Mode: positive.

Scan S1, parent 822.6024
120.9667 58
145.9984 6 C2H6NNaO3P+
164.0092 100 C2H8NNaO4P+
184.0744 9
321.3165 5 C22H41O+
441.2396 8 C21H39NaO6P+
659.6008 80 C43H79O4+ (C2H7NNaO4P lost)
681.5827 89
699.5929 4 C43H80NaO5+ (C2H6NO3P lost)
779.5600 18 C43H81NaO8P+ (C2H5N lost)
Call: Ion formula C45H86NNaO8P+; adduct and structure open. Likely class: Glycerophospholipids. (p = 0.92). It comes off at 23.6 min.

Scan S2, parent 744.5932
95.0860 5 C7H11+
97.1017 6 C7H13+
109.1017 5 C8H13+
184.0743 10 C5H15NO4P+
280.3012 9 C19H38N+
339.2911 12 C21H39O3+
353.3067 33 C22H41O3+
364.2630 4 C18H39NO4P+
367.3223 100 C23H43O3+
378.2785 14 C19H41NO4P+
381.3380 38 C24H45O3+
392.2948 4 C20H43NO4P+
Call: C42H83NO7P+; most likely C42H82NO7P as [M+H]+. No structure assigned. Likely class: Glycerophospholipids. (p = 1.00). It comes off at 23.6 min.

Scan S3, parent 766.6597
252.2703 13 C17H34N+
264.2703 100 C18H34N+
265.2737 6
282.2809 12 C18H36NO+
Call: C46H88NO7+; most likely C46H89NO8 as [M+H-H2O]+. No structure assigned. Likely class: Sphingolipids. (p = 0.99). It comes off at 23.7 min.

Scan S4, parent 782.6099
294.3173 5 C20H40N+
363.2915 12 C23H39O3+
391.3230 100 C25H43O3+
392.2946 16 C20H43NO4P+
Call: Ion formula C45H85NO7P+; adduct and structure open. Likely class: Glycerophospholipids. (p = 0.99). It comes off at 23.7 min.

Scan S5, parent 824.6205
91.0547 8 C7H7+
95.0860 14 C7H11+
97.1017 7 C7H13+
105.0704 6 C8H9+
109.1018 8 C8H13+
119.0861 10 C9H11+
120.9667 11
121.1018 5 C9H13+
123.1174 5 C9H15+
131.0862 4 C10H11+
133.1019 8 C10H13+
164.0092 21
184.0744 22 C5H15NO4P+
203.1805 16 C15H23+
269.2283 4 C20H29+
330.2814 8 C22H36NO+
361.2766 4 C23H37O3+
397.3696 83 C25H49O3+
451.3800 6 C28H51O4+
660.6039 12
661.6086 5
682.5858 16
683.6005 100 C45H79O4+ (C2H8NO4P lost)
824.6263 5 precursor
Call: Ion formula C47H87NO8P+; adduct and structure open. Likely class: Glycerophospholipids. (p = 1.00). It comes off at 23.7 min.

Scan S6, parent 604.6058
252.2700 12 C17H34N+
264.2700 100 C18H34N+
282.2807 22 C18H36NO+
Call: Cer 18:1;O2/22:0, C40H79NO3, [M+H-H2O]+; ceramide by its class-specific fragments. It comes off at 23.7 min.

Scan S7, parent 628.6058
250.2543 13 C17H32N+
262.2543 100 C18H32N+
264.2698 4 C18H34N+
280.2650 21 C18H34NO+
Call: Ion formula C42H78NO2+; adduct and structure open. (p = 1.00). It comes off at 23.8 min.

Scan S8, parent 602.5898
250.2544 12 C17H32N+
262.2544 100 C18H32N+
280.2650 20 C18H34NO+
Call: Ion formula C40H76NO2+; adduct and structure open. Likely class: Fatty Acyls. (p = 1.00). It comes off at 23.8 min.

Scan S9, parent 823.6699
146.9825 26 C2H5NaO4P+
640.6034 100 C41H79NNaO2+ (C5H14NO4P lost)
764.5944 44 C43H84NNaO6P+ (C3H9N lost)
823.6667 4 precursor
Call: C46H93N2NaO6P+; most likely C46H93N2O6P as [M+Na]+. No structure assigned. Likely class: Sphingolipids. (p = 0.92). It comes off at 24.0 min.

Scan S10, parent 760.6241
97.1017 5 C7H13+
184.0745 100 C5H15NO4P+
340.2957 4
367.3233 7 C23H43O3+
368.3261 12
369.3293 7
396.3578 8
397.3603 6
619.6061 33 C41H79O3+ (C2H8NO4P lost)
Call: Ion formula C43H87NO7P+; adduct and structure open. Likely class: Glycerophospholipids. (p = 0.98). It comes off at 24.2 min.

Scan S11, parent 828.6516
95.0860 8 C7H11+
97.1017 6 C7H13+
109.1018 5 C8H13+
184.0744 49 C5H15NO4P+
265.2542 9 C18H33O+
308.2964 5 C20H38NO+
349.3483 12 C24H45O+
687.6326 100 C45H83O4+ (C2H8NO4P lost)
Call: Ion formula C47H91NO8P+; adduct and structure open. Likely class: Glycerophospholipids. (p = 0.98). It comes off at 24.5 min.

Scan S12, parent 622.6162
91.8624 4
190.0638 4
252.2702 13 C17H34N+
264.2701 100 C18H34N+
282.2814 30 C18H36NO+
322.3116 13 C21H40NO+
338.3098 22
339.3099 11
409.3806 10
509.6745 7
622.6154 78 precursor
Call: [M+H]+ of Cer 18:1;O2/22:0, C40H79NO3 (rule-based lipid annotation). It comes off at 24.6 min.

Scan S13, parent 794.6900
252.2700 11 C17H34N+
264.2701 100 C18H34N+
282.2807 10 C18H36NO+
616.6422 4 C42H82NO+ (C6H10O6 lost)
Call: C48H92NO7+; most likely C48H93NO8 as [M+H-H2O]+. No structure assigned. (p = 0.99). It comes off at 24.7 min.

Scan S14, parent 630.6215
250.2545 13 C17H32N+
262.2545 100 C18H32N+
264.2700 14 C18H34N+
280.2651 21 C18H34NO+
Call: Ion formula C42H80NO2+; adduct and structure open. Likely class: Fatty Acyls. (p = 1.00). It comes off at 24.7 min.

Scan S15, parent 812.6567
95.0861 5 C7H11+
121.1019 4 C9H13+
135.1177 4 C10H15+
184.0744 5 C5H15NO4P+
207.9992 6
339.2914 100 C21H39O3+
376.3958 9 C26H50N+
421.3700 17 C27H49O3+
423.3855 13 C27H51O3+
474.3735 15 C26H53NO4P+
Call: C47H91NO7P+; most likely C47H90NO7P as [M+H]+. No structure assigned. (p = 0.99). It comes off at 24.9 min.

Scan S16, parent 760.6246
184.0743 100 C5H15NO4P+
313.2752 10 C19H37O3+
369.3382 56 C23H45O3+
392.2944 8 C20H43NO4P+
397.3696 18 C25H49O3+
Call: Level 3: PC O-35:1 | C43H86NO7P | [M+H]+. It comes off at 25.0 min.

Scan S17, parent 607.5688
95.0861 32 C7H11+
97.1018 19 C7H13+
109.1018 23 C8H13+
111.1175 10 C8H15+
123.1176 14 C9H15+
125.1332 3 C9H17+
137.1334 7 C10H17+
151.1491 3 C11H19+
165.1648 2 C12H21+
249.2594 5 C18H33+
267.2700 18 C18H35O+
607.5699 100 precursor
Call: Ion formula C39H75O4+; adduct and structure open. Likely class: Glycerolipids. (p = 1.00). It comes off at 25.2 min.

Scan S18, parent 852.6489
120.9668 54
145.9987 5 C2H6NNaO3P+
164.0093 100 C2H8NNaO4P+
441.2403 8 C21H39NaO6P+
689.6484 83 C45H85O4+ (C2H7NNaO4P lost)
711.6304 88 C45H84NaO4+ (C2H8NO4P lost)
809.6075 21 C45H87NaO8P+ (C2H5N lost)
852.6442 7 precursor
Call: C47H92NNaO8P+; most likely C47H92NO8P as [M+Na]+. No structure assigned. Likely class: Glycerophospholipids. (p = 0.93). It comes off at 25.3 min.

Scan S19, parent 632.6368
252.2701 13 C17H34N+
264.2700 100 C18H34N+
282.2806 22 C18H36NO+
Call: Lipid: Cer 18:1;O2/24:0 (C42H83NO3, [M+H-H2O]+). It comes off at 25.4 min.

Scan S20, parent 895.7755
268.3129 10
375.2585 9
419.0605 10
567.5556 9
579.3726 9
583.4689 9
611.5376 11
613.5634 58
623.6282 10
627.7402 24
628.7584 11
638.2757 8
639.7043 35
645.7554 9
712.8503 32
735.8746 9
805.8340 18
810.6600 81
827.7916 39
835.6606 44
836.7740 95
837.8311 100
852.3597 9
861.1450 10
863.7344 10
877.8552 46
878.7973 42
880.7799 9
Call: Unknown. It comes off at 26.5 min.

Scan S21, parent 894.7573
91.0547 9 C7H7+
93.0703 10 C7H9+
95.0860 26 C7H11+
97.1016 10 C7H13+
105.0704 7 C8H9+
107.0860 8 C8H11+
109.1017 17 C8H13+
117.0703 7 C9H9+
119.0861 9 C9H11+
121.1018 15 C9H13+
123.1174 10 C9H15+
131.0862 9 C10H11+
133.1018 7 C10H13+
135.1176 11 C10H15+
145.1019 8 C11H13+
211.2069 8 C14H27O+
265.2539 8 C18H33O+
293.2277 7 C22H29+
341.3543 22
342.3575 28
343.3607 14
549.4905 100 C35H65O4+
595.4753 15 C39H63O4+
606.6034 16
607.6077 22
621.4906 13 C41H65O4+
623.5060 14 C41H67O4+
649.5215 12 C43H69O4+
Call: Ion formula C57H100NO6+; adduct and structure open. (p = 1.00). It comes off at 27.0 min.

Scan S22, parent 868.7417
91.0547 10 C7H7+
93.0703 7 C7H9+
95.0860 24 C7H11+
97.1016 7 C7H13+
105.0703 7 C8H9+
107.0860 5 C8H11+
109.1017 17 C8H13+
117.0704 7 C9H9+
119.0861 9 C9H11+
121.1018 6 C9H13+
123.1175 10 C9H15+
129.0704 5 C10H9+
131.0862 10 C10H11+
133.1020 6 C10H13+
145.1019 7 C11H13+
159.1174 6 C12H15+
171.1179 5 C13H15+
185.1335 5 C14H17+
201.1647 6 C15H21+
211.2067 15 C14H27O+
239.2382 10 C16H31O+
285.2444 7 C17H33O3+
293.2277 6 C22H29+
311.2381 7 C22H31O+
313.2755 8 C19H37O3+
523.4747 100 C33H63O4+
595.4750 26 C39H63O4+
623.5060 27 C41H67O4+
Call: Lipid: TG 52:6 (C55H94O6, [M+NH4]+). It comes off at 27.0 min.

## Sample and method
Organism: Homo sapiens
Acquired on: LTQ Orbitrap Velos
Treatment: viral protein NSP5 plasmid
Strain: HEK293T
Time: 48 h
Material: cells
Data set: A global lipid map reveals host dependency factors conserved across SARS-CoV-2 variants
